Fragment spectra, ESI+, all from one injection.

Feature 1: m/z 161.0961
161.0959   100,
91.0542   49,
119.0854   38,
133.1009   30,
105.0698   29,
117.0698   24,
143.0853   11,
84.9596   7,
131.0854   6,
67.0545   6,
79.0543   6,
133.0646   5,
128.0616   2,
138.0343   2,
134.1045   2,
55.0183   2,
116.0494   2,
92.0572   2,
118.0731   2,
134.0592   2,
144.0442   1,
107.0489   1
Composition C11H13O+; not identified further. Retention time: 2.7 min.
Annotated peaks: 67.0545 = C5H7+; 79.0543 = C6H7+; 91.0542 = C7H7+; 105.0698 = C8H9+; 117.0698 = C9H9+; 119.0854 = C9H11+; 131.0854 = C10H11+; 133.0646 = C9H9O+; 133.1009 = C10H13+; 143.0853 = C11H11+; 161.0959 = precursor

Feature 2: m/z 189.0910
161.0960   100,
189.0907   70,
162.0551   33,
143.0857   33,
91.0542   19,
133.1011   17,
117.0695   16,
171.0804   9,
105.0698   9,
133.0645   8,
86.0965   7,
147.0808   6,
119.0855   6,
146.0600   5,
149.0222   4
Composition C12H13O2+; not identified further. Retention time: 2.8 min.
Possible structures for C12H14O3 [M+H-H2O]+ (probability): 7-(5-oxocyclopenten-1-yl)hept-5-ynoic acid, O=C(O)CCCC#CCC1=CCCC1=O: 7%; 9-butylidene-8,10-dioxatricyclo[4.3.1.01,6]dec-4-en-7-one, CCCC=C1OC(=O)C23C=CCCC12O3: 3%; something else: 90%
Annotated peaks: 91.0542 = C7H7+; 105.0698 = C8H9+; 117.0695 = C9H9+; 119.0855 = C9H11+; 133.0645 = C9H9O+; 133.1011 = C10H13+; 143.0857 = C11H11+; 147.0808 = C10H11O+; 161.0960 = C11H13O+; 171.0804 = C12H11O+; 189.0907 = precursor

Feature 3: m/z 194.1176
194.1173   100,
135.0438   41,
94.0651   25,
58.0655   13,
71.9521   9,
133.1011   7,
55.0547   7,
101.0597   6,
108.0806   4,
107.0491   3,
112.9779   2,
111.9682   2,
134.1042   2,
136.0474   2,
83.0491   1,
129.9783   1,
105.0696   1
Composition C11H16NO2+; not identified further. Retention time: 2.8 min.
Possible structures for C11H16NO2 [M]+ (probability): (4-carboxyphenyl)methyl-trimethylazanium, C[N+](C)(C)Cc1ccc(C(=O)O)cc1: 18%; (3-carboxyphenyl)methyl-trimethylazanium, C[N+](C)(C)Cc1cccc(C(=O)O)c1: 4%; something else: 78%
Annotated peaks: 55.0547 = C4H7+; 58.0655 = C3H8N+; 94.0651 = C6H8N+; 101.0597 = C5H9O2+; 107.0491 = C7H7O+; 108.0806 = C7H10N+; 133.1011 = C10H13+; 135.0438 = C8H7O2+; 194.1173 = precursor

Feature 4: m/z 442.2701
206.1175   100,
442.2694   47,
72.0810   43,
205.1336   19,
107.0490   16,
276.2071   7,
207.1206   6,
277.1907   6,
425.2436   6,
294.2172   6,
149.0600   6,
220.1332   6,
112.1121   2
Ion C25H36N3O4+, likely [M+H]+ of C25H35N3O4; structure open. Likely class: Phenols. Retention time: 2.8 min.
Possible structures for C25H35N3O4 [M+H]+ (probability): NCCCCN(CCCNC(=O)CCc1ccc(O)cc1)C(=O)CCc1ccc(O)cc1 (in silico): 17%; O=C(CCc1ccc(O)cc1)NCCCCNCCCNC(=O)CCc1ccc(O)cc1 (in silico): 3%; something else: 80%
Annotated peaks: 72.0810 = C4H10N+; 107.0490 = C7H7O+; 149.0600 = C9H9O2+; 205.1336 = C12H17N2O+; 206.1175 = C12H16NO2+; 220.1332 = C13H18NO2+; 276.2071 = C16H26N3O+; 277.1907 = C16H25N2O2+; 294.2172 = C16H28N3O2+; 425.2436 = C25H33N2O4+; 442.2694 = precursor

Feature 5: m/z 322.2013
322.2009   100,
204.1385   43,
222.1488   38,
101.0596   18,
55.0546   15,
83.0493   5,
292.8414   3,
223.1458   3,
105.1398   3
Composition C18H28NO4+; not identified further. Retention time: 2.8 min.
Annotated peaks: 55.0546 = C4H7+; 83.0493 = C5H7O+; 101.0596 = C5H9O2+; 204.1385 = C13H18NO+; 222.1488 = C13H20NO2+; 322.2009 = precursor

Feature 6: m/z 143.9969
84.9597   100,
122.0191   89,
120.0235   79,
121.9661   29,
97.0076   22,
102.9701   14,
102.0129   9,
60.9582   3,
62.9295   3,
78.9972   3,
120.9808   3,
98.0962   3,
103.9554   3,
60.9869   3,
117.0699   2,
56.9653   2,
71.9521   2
No confident match or formula. Retention time: 2.8 min.

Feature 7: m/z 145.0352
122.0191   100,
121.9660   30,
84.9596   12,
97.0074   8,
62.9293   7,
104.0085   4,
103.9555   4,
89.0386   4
Unknown. Retention time: 2.9 min.

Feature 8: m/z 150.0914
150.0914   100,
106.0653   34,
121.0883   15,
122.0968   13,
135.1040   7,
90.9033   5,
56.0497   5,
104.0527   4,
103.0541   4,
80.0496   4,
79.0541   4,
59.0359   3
Composition C9H12NO+; not identified further. Retention time: 2.9 min.
Possible structures for C9H11NO [M+H]+ (probability): 4-(Dimethylamino)benzaldehyde, CN(C)c1ccc(C=O)cc1: 12%; something else: 88%
Annotated peaks: 56.0497 = C3H6N+; 79.0541 = C6H7+; 80.0496 = C5H6N+; 103.0541 = C8H7+; 106.0653 = C7H8N+; 121.0883 = C8H11N+•; 122.0968 = C8H12N+; 150.0914 = precursor

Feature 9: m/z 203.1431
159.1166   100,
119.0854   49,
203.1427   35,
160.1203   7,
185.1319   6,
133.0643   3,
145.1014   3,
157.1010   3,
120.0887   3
Composition C14H19O+; not identified further. Retention time: 2.9 min.
Annotated peaks: 119.0854 = C9H11+; 159.1166 = C12H15+; 185.1319 = C14H17+; 203.1427 = precursor

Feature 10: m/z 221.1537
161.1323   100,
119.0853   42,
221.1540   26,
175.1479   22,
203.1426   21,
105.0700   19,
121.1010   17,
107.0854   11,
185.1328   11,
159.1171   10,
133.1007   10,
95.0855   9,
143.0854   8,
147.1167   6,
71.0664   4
Composition C14H21O2+; not identified further. Retention time: 3.0 min.
Annotated peaks: 95.0855 = C7H11+; 105.0700 = C8H9+; 107.0854 = C8H11+; 119.0853 = C9H11+; 121.1010 = C9H13+; 133.1007 = C10H13+; 143.0854 = C11H11+; 147.1167 = C11H15+; 159.1171 = C12H15+; 161.1323 = C12H17+; 175.1479 = C13H19+; 185.1328 = C14H17+; 203.1426 = C14H19O+; 221.1540 = precursor

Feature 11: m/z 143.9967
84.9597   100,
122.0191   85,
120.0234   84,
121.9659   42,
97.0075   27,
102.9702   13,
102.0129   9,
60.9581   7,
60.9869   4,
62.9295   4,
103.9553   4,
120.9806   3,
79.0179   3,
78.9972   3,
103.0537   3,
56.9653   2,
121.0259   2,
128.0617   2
Unassigned. Retention time: 3.0 min.

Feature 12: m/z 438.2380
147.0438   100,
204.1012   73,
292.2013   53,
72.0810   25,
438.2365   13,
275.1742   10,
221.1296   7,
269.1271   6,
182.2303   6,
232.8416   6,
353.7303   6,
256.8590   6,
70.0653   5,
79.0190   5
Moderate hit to Dicoumaroyl Spermidine, O=C(C=Cc1ccc(O)cc1)NCCCCNCCCNC(=O)C=Cc1ccc(O)cc1; C25H31N3O4 as [M+H]+. The formula is firmer than the structure. (Benzenoids > Benzene and substituted derivatives). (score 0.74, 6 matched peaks). Retention time: 3.0 min.
Annotated peaks: 72.0810 = C4H10N+; 147.0438 = C9H7O2+; 204.1012 = C12H14NO2+; 275.1742 = C16H23N2O2+; 292.2013 = C16H26N3O2+; 438.2365 = precursor

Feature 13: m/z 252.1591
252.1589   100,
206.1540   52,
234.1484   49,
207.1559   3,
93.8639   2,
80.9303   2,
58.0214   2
Ion C14H22NO3+, likely [M+H]+ of C14H21NO3; structure open. Retention time: 3.0 min.
Possible structures for C14H21NO3 [M+H]+ (probability): CC(C)CC(NCCc1ccc(O)cc1)C(=O)O: 10%; 8-(5-hydroxy-6-methyl-2-pyridinyl)octanoic acid, Cc1nc(CCCCCCCC(=O)O)ccc1O: 6%; 2-[(2-hydroxy-2-phenylethyl)amino]-4-methylpentanoic acid, CC(C)CC(NCC(O)c1ccccc1)C(=O)O: 5%; something else: 79%
Annotated peaks: 206.1540 = C13H20NO+; 234.1484 = C14H20NO2+; 252.1589 = precursor

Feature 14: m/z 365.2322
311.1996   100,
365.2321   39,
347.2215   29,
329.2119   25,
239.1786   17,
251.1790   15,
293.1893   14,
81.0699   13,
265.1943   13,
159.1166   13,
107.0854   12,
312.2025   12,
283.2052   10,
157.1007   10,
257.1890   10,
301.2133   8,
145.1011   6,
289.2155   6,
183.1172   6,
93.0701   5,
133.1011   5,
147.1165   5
Ion C21H33O5+, likely [M+H]+ of C21H32O5; structure open. Retention time: 3.1 min.
Possible structures for C21H32O5 [M+H]+ (probability): 3a,11b,21-Trihydroxy-20-oxo-5b-pregnan-18-al, CC12CCC(O)CC1CCC1C2C(O)CC2(C=O)C(C(=O)CO)CCC12: 27%; Tetrahydrocortisone, CC12CCC(O)CC1CCC1C2C(=O)CC2(C)C1CCC2(O)C(=O)CO: 16%; Tetrahydroaldosterone, CC12CCC(O)CC1CCC1C2C2CC3(C(O)O2)C(C(=O)CO)CCC13: 5%; something else: 52%
Annotated peaks: 81.0699 = C6H9+; 93.0701 = C7H9+; 107.0854 = C8H11+; 133.1011 = C10H13+; 145.1011 = C11H13+; 147.1165 = C11H15+; 157.1007 = C12H13+; 159.1166 = C12H15+; 183.1172 = C14H15+; 239.1786 = C18H23+; 251.1790 = C19H23+; 257.1890 = C18H25O+; 265.1943 = C20H25+; 283.2052 = C20H27O+; 289.2155 = C19H29O2+; 293.1893 = C21H25O+; 311.1996 = C21H27O2+; 329.2119 = C21H29O3+; 347.2215 = C21H31O4+; 365.2321 = precursor

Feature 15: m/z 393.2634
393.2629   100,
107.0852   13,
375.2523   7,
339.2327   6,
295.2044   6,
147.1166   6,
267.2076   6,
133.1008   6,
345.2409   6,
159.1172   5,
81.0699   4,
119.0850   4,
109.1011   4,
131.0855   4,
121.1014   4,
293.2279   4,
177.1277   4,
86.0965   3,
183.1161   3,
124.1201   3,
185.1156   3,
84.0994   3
Formula only (level 4): ion C23H37O5+; adduct uncertain. Retention time: 3.1 min.
Annotated peaks: 81.0699 = C6H9+; 107.0852 = C8H11+; 109.1011 = C8H13+; 119.0850 = C9H11+; 121.1014 = C9H13+; 131.0855 = C10H11+; 133.1008 = C10H13+; 147.1166 = C11H15+; 159.1172 = C12H15+; 177.1277 = C12H17O+; 183.1161 = C14H15+; 295.2044 = C21H27O+; 339.2327 = C23H31O2+; 345.2409 = C22H33O3+; 375.2523 = C23H35O4+; 393.2629 = precursor

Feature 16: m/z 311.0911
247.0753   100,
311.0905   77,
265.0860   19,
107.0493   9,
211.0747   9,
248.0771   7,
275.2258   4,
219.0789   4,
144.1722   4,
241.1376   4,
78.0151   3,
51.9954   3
Ion C18H15O5+, likely [M+H]+ of C18H14O5; structure open. Retention time: 3.2 min.
Annotated peaks: 107.0493 = C7H7O+; 211.0747 = C14H11O2+; 247.0753 = C17H11O2+; 265.0860 = C17H13O3+; 311.0905 = precursor

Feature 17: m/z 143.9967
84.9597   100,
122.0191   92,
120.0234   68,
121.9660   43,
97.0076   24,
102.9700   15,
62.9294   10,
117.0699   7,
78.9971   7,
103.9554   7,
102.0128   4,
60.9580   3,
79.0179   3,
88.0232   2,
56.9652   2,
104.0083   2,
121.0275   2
No confident match or formula. Retention time: 3.2 min.

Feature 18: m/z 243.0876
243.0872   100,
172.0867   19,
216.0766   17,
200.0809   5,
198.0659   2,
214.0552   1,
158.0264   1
C12H10N4O2, seen as [M+H]+; assigned to lumichrome, Cc1cc2nc3[nH]c(=O)[nH]c(=O)c3nc2cc1C. Likely class: Pteridines and derivatives. Retention time: 3.2 min.
Possible structures for C12H10N4O2 [M+H]+ (probability): lumichrome, Cc1cc2nc3[nH]c(=O)[nH]c(=O)c3nc2cc1C: 94%; something else: 6%
Annotated peaks: 172.0867 = C10H10N3+; 198.0659 = C11H8N3O+; 200.0809 = C11H10N3O+; 216.0766 = C11H10N3O2+; 243.0872 = precursor

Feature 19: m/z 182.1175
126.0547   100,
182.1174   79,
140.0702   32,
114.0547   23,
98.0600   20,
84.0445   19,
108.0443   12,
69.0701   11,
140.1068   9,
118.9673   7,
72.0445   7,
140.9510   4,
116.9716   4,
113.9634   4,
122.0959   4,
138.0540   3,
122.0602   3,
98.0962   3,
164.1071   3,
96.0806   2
Composition C10H16NO2+; not identified further. Retention time: 3.2 min.
Annotated peaks: 69.0701 = C5H9+; 72.0445 = C3H6NO+; 84.0445 = C4H6NO+; 98.0600 = C5H8NO+; 108.0443 = C6H6NO+; 114.0547 = C5H8NO2+; 126.0547 = C6H8NO2+; 140.0702 = C7H10NO2+; 140.1068 = C8H14NO+; 182.1174 = precursor

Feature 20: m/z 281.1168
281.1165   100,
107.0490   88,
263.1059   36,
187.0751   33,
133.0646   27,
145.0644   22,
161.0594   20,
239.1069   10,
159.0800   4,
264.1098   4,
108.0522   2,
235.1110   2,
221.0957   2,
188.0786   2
Composition C18H17O3+; not identified further. Retention time: 3.2 min.
Annotated peaks: 107.0490 = C7H7O+; 133.0646 = C9H9O+; 145.0644 = C10H9O+; 159.0800 = C11H11O+; 161.0594 = C10H9O2+; 187.0751 = C12H11O2+; 239.1069 = C16H15O2+; 263.1059 = C18H15O2+; 281.1165 = precursor

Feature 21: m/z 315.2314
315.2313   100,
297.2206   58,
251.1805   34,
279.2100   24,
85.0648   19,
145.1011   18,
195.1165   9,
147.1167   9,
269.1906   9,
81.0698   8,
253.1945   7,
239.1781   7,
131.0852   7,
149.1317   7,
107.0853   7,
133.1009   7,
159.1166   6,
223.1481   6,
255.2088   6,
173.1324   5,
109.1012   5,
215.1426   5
Composition C21H31O2+; not identified further. Likely class: Steroids and steroid derivatives. Retention time: 3.3 min.
Possible structures (probability): 7-Dehydropregnenolone, CC(=O)C1CCC2C3=CC=C4CC(O)CCC4(C)C3CCC12C as [M+H]+: 23%; Alfaxalone, CC(=O)C1CCC2C3CCC4CC(O)CCC4(C)C3C(=O)CC12C as [M+H-H2O]+: 14%; 7alpha-hydroxypregnenolone, CC(=O)C1CCC2C3C(O)C=C4CC(O)CCC4(C)C3CCC12C as [M+H-H2O]+: 3%; something else: 60%
Annotated peaks: 81.0698 = C6H9+; 85.0648 = C5H9O+; 107.0853 = C8H11+; 109.1012 = C8H13+; 131.0852 = C10H11+; 133.1009 = C10H13+; 145.1011 = C11H13+; 147.1167 = C11H15+; 149.1317 = C11H17+; 159.1166 = C12H15+; 173.1324 = C13H17+; 215.1426 = C15H19O+; 253.1945 = C19H25+; 269.1906 = C19H25O+; 279.2100 = C21H27+; 297.2206 = C21H29O+; 315.2313 = precursor

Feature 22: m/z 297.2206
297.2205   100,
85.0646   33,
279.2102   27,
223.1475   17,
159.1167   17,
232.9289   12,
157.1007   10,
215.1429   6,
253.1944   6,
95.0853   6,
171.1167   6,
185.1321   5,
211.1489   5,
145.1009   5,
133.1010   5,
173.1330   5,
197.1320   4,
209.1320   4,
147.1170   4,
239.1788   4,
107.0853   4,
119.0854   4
Composition C21H29O+; not identified further. Retention time: 3.3 min.
Annotated peaks: 85.0646 = C5H9O+; 95.0853 = C7H11+; 107.0853 = C8H11+; 119.0854 = C9H11+; 133.1010 = C10H13+; 145.1009 = C11H13+; 147.1170 = C11H15+; 157.1007 = C12H13+; 159.1167 = C12H15+; 171.1167 = C13H15+; 173.1330 = C13H17+; 185.1321 = C14H17+; 197.1320 = C15H17+; 209.1320 = C16H17+; 215.1429 = C15H19O+; 223.1475 = C17H19+; 239.1788 = C18H23+; 253.1944 = C19H25+; 279.2102 = C21H27+; 297.2205 = precursor

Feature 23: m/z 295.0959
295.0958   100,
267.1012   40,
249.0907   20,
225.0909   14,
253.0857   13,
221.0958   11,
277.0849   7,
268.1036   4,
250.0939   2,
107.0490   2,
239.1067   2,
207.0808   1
Composition C18H15O4+; not identified further. Retention time: 3.4 min.
Annotated peaks: 107.0490 = C7H7O+; 221.0958 = C16H13O+; 225.0909 = C15H13O2+; 249.0907 = C17H13O2+; 253.0857 = C16H13O3+; 267.1012 = C17H15O3+; 277.0849 = C18H13O3+; 295.0958 = precursor

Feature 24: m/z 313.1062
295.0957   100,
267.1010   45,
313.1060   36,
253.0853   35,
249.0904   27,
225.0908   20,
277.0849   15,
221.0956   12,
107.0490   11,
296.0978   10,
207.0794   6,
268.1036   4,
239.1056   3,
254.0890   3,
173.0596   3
Ion C18H17O5+, likely [M+H]+ of C18H16O5; structure open. Retention time: 3.4 min.
Annotated peaks: 107.0490 = C7H7O+; 207.0794 = C15H11O+; 221.0956 = C16H13O+; 225.0908 = C15H13O2+; 249.0904 = C17H13O2+; 253.0853 = C16H13O3+; 267.1010 = C17H15O3+; 277.0849 = C18H13O3+; 295.0957 = C18H15O4+; 313.1060 = precursor

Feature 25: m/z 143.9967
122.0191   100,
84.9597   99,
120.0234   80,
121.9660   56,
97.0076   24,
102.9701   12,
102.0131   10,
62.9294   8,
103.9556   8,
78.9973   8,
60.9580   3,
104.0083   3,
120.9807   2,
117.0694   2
Unknown. Retention time: 3.4 min.

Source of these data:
Organism or sample type: Rattus
Instrument: Q Exactive
Preparation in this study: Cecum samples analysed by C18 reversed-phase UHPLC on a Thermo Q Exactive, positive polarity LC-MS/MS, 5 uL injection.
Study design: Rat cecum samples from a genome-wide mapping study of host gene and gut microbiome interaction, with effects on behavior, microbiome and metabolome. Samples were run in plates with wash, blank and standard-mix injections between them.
Material: cecum
Method: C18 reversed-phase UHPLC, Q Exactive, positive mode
Data set: SEED - Rat Cecum
Accession: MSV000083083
